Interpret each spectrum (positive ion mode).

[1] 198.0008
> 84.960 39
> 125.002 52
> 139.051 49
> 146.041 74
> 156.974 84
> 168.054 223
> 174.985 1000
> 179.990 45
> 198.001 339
Unknown. Elutes at 2.2 min.

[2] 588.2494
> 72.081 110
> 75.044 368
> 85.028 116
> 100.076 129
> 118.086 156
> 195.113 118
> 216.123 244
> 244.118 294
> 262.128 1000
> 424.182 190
C23H42NO16+; most likely C23H41NO16 as [M+H]+. No structure assigned. Elutes at 0.4 min.
Peak formulas, by exact mass: 72.081 C4H10N+; 75.044 C3H7O2+; 85.028 C4H5O2+; 100.076 C5H10NO+; 118.086 C5H12NO2+; 216.123 C10H18NO4+; 244.118 C11H18NO5+; 262.128 C11H20NO6+; 424.182 C17H30NO11+

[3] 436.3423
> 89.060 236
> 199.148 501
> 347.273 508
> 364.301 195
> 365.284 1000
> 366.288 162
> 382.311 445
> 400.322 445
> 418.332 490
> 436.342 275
C26H46NO4+; most likely C26H45NO4 as [M+H]+. No structure assigned. Likely class: Steroids and steroid derivatives. Elutes at 4.0 min.
Peak formulas, by exact mass: 199.148 C15H19+; 347.273 C26H35+; 364.301 C26H38N+; 365.284 C26H37O+; 382.311 C26H40NO+; 400.322 C26H42NO2+; 418.332 C26H44NO3+; 436.342 precursor

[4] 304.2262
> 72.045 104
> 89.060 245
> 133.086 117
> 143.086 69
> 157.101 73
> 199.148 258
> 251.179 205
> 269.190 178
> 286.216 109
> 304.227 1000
Ion formula C19H30NO2+; adduct and structure open. Elutes at 2.8 min.
Peak formulas, by exact mass: 72.045 C3H6NO+; 143.086 C11H11+; 157.101 C12H13+; 199.148 C15H19+; 251.179 C19H23+; 269.190 C19H25O+; 286.216 C19H28NO+; 304.227 precursor

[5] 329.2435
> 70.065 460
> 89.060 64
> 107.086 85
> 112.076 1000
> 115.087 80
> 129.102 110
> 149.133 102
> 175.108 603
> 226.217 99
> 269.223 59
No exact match. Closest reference: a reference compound, CCCCCCCCCCCCCCCC(=O)NCCCC(NC(C)=O)C(=O)O ([M+H]+ 413.3374), shifted by -84.0939 (-C6H12). Likely C17H32N2O4, observed as [M+H]+. Likely change: C6H12 fewer (shorter chain). The scaffold is a hypothesis. Elutes at 4.7 min.
Peak formulas, by exact mass: 70.065 C4H8N+; 107.086 C8H11+; 112.076 C6H10NO+; 115.087 C5H11N2O+; 129.102 C6H13N2O+; 149.133 C11H17+; 175.108 C7H15N2O3+; 269.223 C15H29N2O2+

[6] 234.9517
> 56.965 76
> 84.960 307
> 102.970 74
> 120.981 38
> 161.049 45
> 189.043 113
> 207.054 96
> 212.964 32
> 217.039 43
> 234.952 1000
No annotation. Elutes at 1.6 min.

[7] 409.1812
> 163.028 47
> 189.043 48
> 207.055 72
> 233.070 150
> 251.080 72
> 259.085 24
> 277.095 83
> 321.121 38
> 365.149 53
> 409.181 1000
Unassigned. Elutes at 2.4 min.

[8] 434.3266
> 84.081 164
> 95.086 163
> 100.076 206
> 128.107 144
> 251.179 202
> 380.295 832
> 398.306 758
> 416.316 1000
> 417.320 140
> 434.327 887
C26H44NO4+; most likely C26H43NO4 as [M+H]+. No structure assigned. Elutes at 4.2 min.
Peak formulas, by exact mass: 84.081 C5H10N+; 95.086 C7H11+; 100.076 C5H10NO+; 128.107 C7H14NO+; 380.295 C26H38NO+; 398.306 C26H40NO2+; 416.316 C26H42NO3+; 434.327 precursor

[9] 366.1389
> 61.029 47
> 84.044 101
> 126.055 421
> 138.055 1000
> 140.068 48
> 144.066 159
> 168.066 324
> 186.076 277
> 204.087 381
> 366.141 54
Ion formula C14H24NO10+; adduct and structure open. Elutes at 0.3 min.
Peak formulas, by exact mass: 61.029 C2H5O2+; 84.044 C4H6NO+; 126.055 C6H8NO2+; 138.055 C7H8NO2+; 144.066 C6H10NO3+; 168.066 C8H10NO3+; 186.076 C8H12NO4+; 204.087 C8H14NO5+; 366.141 precursor

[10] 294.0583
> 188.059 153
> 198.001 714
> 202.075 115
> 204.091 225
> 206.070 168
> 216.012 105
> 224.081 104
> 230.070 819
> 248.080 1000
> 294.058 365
Not annotated. Elutes at 2.0 min.

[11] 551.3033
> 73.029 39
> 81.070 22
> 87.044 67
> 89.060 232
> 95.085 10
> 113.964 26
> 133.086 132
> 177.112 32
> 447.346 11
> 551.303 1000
C24H48NaO12+; most likely C24H48O12 as [M+Na]+. No structure assigned. Another ion of the same compound would help confirm this. Elutes at 3.8 min.
Peak formulas, by exact mass: 73.029 C3H5O2+; 81.070 C6H9+; 87.044 C4H7O2+; 89.060 C4H9O2+; 95.085 C7H11+; 177.112 C8H17O4+; 551.303 precursor

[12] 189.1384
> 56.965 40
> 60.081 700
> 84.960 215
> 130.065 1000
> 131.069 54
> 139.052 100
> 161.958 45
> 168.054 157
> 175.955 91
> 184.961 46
C12H17N2+; most likely C12H16N2 as [M+H]+. No structure assigned. Elutes at 1.5 min.
Peak formulas, by exact mass: 60.081 C3H10N+; 130.065 C9H8N+

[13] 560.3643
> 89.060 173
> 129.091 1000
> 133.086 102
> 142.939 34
C25H54NO12+; most likely C25H50O12 as [M+NH4]+. No structure assigned. Elutes at 4.1 min.
Candidates for C25H50O12 [M+NH4]+, with the chance of each: CCC(C)C(=O)OCCOCCOCCOCCOCCOCCOCCOCCOCCOCCO 0.19; CCCCC(=O)OCCOCCOCCOCCOCCOCCOCCOCCOCCOCCO (in silico) 0.07; CC(C)CC(=O)OCCOCCOCCOCCOCCOCCOCCOCCOCCOCCO (in silico) 0.05; something else 0.69
Peak formulas, by exact mass: 89.060 C4H9O2+; 129.091 C7H13O2+

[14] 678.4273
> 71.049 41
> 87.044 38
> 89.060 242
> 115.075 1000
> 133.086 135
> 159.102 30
C30H64NO15+; most likely C30H60O15 as [M+NH4]+. No structure assigned. Elutes at 4.0 min.
Candidates for C30H60O15 [M+NH4]+, with the chance of each: CCCC(=O)OCCOCCOCCOCCOCCOCCOCCOCCOCCOCCOCCOCCOCCO (in silico) 0.14; C=COCCOCCOCCOCCOCCOCCOCCOCCOCCOCCOCCOCCOCCOCCO 0.11; CC(C)C(=O)OCCOCCOCCOCCOCCOCCOCCOCCOCCOCCOCCOCCOCCO (in silico) 0.04; something else 0.71
Peak formulas, by exact mass: 71.049 C4H7O+; 89.060 C4H9O2+; 115.075 C6H11O2+

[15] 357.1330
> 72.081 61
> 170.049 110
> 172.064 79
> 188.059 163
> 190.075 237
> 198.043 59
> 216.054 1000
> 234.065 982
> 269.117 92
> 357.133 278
No confident match or formula. Elutes at 0.7 min.

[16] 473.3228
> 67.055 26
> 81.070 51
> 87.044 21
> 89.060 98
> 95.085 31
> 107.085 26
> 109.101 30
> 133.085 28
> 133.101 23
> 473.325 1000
C27H46NaO5+; most likely C27H46O5 as [M+Na]+. No structure assigned. Elutes at 4.6 min.
Peak formulas, by exact mass: 67.055 C5H7+; 81.070 C6H9+; 87.044 C4H7O2+; 95.085 C7H11+; 107.085 C8H11+; 109.101 C8H13+; 473.325 precursor

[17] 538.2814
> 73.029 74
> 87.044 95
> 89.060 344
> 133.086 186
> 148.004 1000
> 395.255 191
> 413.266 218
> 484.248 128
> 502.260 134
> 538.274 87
Formula C26H45NO7S, ion [M+Na]+. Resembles Taurocholic acid (CC(CCC(O)=NCCS(=O)(=O)O)C1CCC2C3C(O)CC4CC(O)CCC4(C)C3CC(O)C12C) but not peak for peak; possibly an isomer. Elutes at 4.1 min.
Peak formulas, by exact mass: 413.266 C24H38NaO4+

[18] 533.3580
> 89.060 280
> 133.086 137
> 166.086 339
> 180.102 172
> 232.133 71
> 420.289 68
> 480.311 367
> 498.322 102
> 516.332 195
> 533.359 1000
Ion formula C30H49N2O6+; adduct and structure open. Elutes at 4.4 min.
Peak formulas, by exact mass: 166.086 C9H12NO2+; 180.102 C10H14NO2+; 232.133 C14H18NO2+; 420.289 C28H38NO2+; 480.311 C30H42NO4+; 498.322 C30H44NO5+; 516.332 C30H46NO6+; 533.359 precursor

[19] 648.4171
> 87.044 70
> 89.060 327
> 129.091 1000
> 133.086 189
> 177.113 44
C29H62NO14+; most likely C29H58O14 as [M+NH4]+. No structure assigned. Elutes at 4.2 min.
Candidates for C29H58O14 [M+NH4]+, with the chance of each: CCC(C)C(=O)OCCOCCOCCOCCOCCOCCOCCOCCOCCOCCOCCOCCO 0.18; CC(C)CC(=O)OCCOCCOCCOCCOCCOCCOCCOCCOCCOCCOCCOCCO (in silico) 0.06; CCCCC(=O)OCCOCCOCCOCCOCCOCCOCCOCCOCCOCCOCCOCCO (in silico) 0.05; something else 0.71
Peak formulas, by exact mass: 87.044 C4H7O2+; 89.060 C4H9O2+; 129.091 C7H13O2+; 177.113 C8H17O4+

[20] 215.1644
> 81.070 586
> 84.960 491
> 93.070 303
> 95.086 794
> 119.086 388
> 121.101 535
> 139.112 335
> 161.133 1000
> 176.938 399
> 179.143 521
Level 3: related to the [M+H]+ ion of 12-Hydroxy lauric acid, O=C(O)CCCCCCCCCCCO, with -H2 (-2.0157 Da). So [M+H]+ of C12H22O3. The formula is firmer than the structure. Elutes at 3.6 min.
Peak formulas, by exact mass: 81.070 C6H9+; 93.070 C7H9+; 95.086 C7H11+; 119.086 C9H11+; 121.101 C9H13+; 139.112 C9H15O+; 161.133 C12H17+; 179.143 C12H19O+

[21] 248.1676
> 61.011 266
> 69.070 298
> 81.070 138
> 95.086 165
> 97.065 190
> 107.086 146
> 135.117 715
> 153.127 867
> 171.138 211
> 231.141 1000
Ion formula C12H26NO2S+; adduct and structure open. Elutes at 4.4 min.
Peak formulas, by exact mass: 61.011 C2H5S+; 69.070 C5H9+; 81.070 C6H9+; 95.086 C7H11+; 97.065 C6H9O+; 107.086 C8H11+; 135.117 C10H15+; 153.127 C10H17O+; 171.138 C10H19O2+; 231.141 C12H23O2S+

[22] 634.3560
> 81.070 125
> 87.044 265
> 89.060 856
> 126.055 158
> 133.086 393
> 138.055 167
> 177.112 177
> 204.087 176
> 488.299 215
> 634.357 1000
C32H53NNaO10+; most likely C32H53NO10 as [M+Na]+. No structure assigned. Another ion of the same compound would help confirm this. Elutes at 4.5 min.
Peak formulas, by exact mass: 81.070 C6H9+; 87.044 C4H7O2+; 89.060 C4H9O2+; 126.055 C6H8NO2+; 138.055 C7H8NO2+; 177.112 C8H17O4+; 204.087 C8H14NO5+; 488.299 C26H43NNaO6+; 634.357 precursor

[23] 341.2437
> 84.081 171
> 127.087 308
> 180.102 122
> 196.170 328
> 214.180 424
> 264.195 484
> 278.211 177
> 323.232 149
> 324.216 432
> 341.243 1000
Ion formula C18H33N2O4+; adduct and structure open. Elutes at 4.2 min.
Peak formulas, by exact mass: 84.081 C5H10N+; 127.087 C6H11N2O+; 180.102 C10H14NO2+; 196.170 C12H22NO+; 214.180 C12H24NO2+; 264.195 C16H26NO2+; 278.211 C17H28NO2+; 323.232 C18H31N2O3+; 324.216 C18H30NO4+; 341.243 precursor

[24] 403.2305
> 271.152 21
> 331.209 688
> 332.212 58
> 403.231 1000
C18H36NaO8+; most likely C18H36O8 as [M+Na]+. No structure assigned. Elutes at 3.8 min.
Candidates for C18H36O8 [M+Na]+, with the chance of each: CCC(C)COCCOCCOCCOCCOCCOCCC(=O)O 0.39; CCCCCOCCOCCOCCOCCOCCOCCC(=O)O 0.21; CC(O)COC(C)COC(C)COC(C)COC(C)COCCC(=O)O 0.05; something else 0.35
Peak formulas, by exact mass: 331.209 C15H32NaO6+; 403.231 precursor

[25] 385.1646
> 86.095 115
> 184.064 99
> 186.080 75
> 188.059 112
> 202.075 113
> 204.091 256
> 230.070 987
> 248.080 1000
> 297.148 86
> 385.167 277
Unassigned. Elutes at 2.0 min.

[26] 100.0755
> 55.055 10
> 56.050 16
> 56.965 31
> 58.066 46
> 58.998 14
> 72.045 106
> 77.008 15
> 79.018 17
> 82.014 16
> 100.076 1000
Ion formula C5H10NO+; adduct and structure open. May be an in-source fragment. Elutes at 0.3 min.
Peak formulas, by exact mass: 55.055 C4H7+; 56.050 C3H6N+; 58.066 C3H8N+; 72.045 C3H6NO+; 100.076 precursor

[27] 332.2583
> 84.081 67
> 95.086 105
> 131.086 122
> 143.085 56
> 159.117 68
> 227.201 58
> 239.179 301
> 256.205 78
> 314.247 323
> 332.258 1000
C21H34NO2+; most likely C21H33NO2 as [M+H]+. No structure assigned. Elutes at 3.9 min.
Candidates for C21H33NO2 [M+H]+, with the chance of each: CC(=O)C1(N)CCC2C3CC=C4CC(O)CCC4(C)C3CCC21C 0.07; 15alpha-hydroxyholamine, CC(=O)C1CC(O)C2C3CC=C4CC(N)CCC4(C)C3CCC12C 0.07; CC(=O)C1C(N)CC2C3CC=C4CC(O)CCC4(C)C3CCC21C 0.03; CC1ONC2CC3C4CC=C5CC(O)CCC5(C)C4CCC3(C)C21 0.03; something else 0.80
Peak formulas, by exact mass: 84.081 C5H10N+; 95.086 C7H11+; 131.086 C10H11+; 143.085 C11H11+; 159.117 C12H15+; 227.201 C14H27O2+; 239.179 C18H23+; 256.205 C18H26N+; 314.247 C21H32NO+; 332.258 precursor

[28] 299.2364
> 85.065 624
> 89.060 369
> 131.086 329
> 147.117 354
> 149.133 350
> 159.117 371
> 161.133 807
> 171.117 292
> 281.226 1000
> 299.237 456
pregnenolone, C21H32O2, [M+H-H2O]+, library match (level 2). SMILES C1CC2C3CC=C4CC(O)CCC4(C)C3CCC2(C)C1C(C)=O. Elutes at 4.6 min.
Peak formulas, by exact mass: 85.065 C5H9O+; 131.086 C10H11+; 147.117 C11H15+; 149.133 C11H17+; 159.117 C12H15+; 161.133 C12H17+; 171.117 C13H15+; 281.226 C21H29+; 299.237 precursor

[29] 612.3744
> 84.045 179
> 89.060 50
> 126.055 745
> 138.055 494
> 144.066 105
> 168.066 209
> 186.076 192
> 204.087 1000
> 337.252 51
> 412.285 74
C32H54NO10+; most likely C32H53NO10 as [M+H]+. No structure assigned. Elutes at 4.4 min.
Candidates for C32H53NO10 [M+H]+, with the chance of each: CC(=O)NC1C(OC2CCC3(C)C(C2)C(O)C(O)C2C4CCC(C(C)CCC(=O)O)C4(C)CCC23)OC(CO)C(O)C1O 0.17; CC(=O)NC1C(OC2CCC3(C)C(C2)CC(O)C2C3CC(O)C3(C)C(C(C)CCC(=O)O)CCC23)OC(CO)C(O)C1O 0.11; CC(=O)NC1C(OC2C(O)C3C4CCC(C(C)CCC(=O)O)C4(C)CCC3C3(C)CCC(O)CC23)OC(CO)C(O)C1O (in silico) 0.06; something else 0.66
Peak formulas, by exact mass: 84.045 C4H6NO+; 89.060 C4H9O2+; 126.055 C6H8NO2+; 138.055 C7H8NO2+; 144.066 C6H10NO3+; 168.066 C8H10NO3+; 186.076 C8H12NO4+; 204.087 C8H14NO5+

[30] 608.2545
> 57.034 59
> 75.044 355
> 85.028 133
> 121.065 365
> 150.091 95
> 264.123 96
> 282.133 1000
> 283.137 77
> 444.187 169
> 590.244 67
Ion formula C26H42NO15+; adduct and structure open. Likely class: Organooxygen compounds. Elutes at 0.6 min.
Peak formulas, by exact mass: 57.034 C3H5O+; 75.044 C3H7O2+; 85.028 C4H5O2+; 121.065 C8H9O+; 150.091 C9H12NO+; 264.123 C14H18NO4+; 282.133 C14H20NO5+; 444.187 C20H30NO10+; 590.244 C26H40NO14+

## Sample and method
Sample origin: Homo sapiens
Acquired on: Q Exactive
Study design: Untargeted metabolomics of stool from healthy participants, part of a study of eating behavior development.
Extract: ethanol-water (9:1)
Clinical group: healthy
Method: C18 RP-UHPLC, Q Exactive, positive mode
Material: stool
Data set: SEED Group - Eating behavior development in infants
Tags: Metabolomics
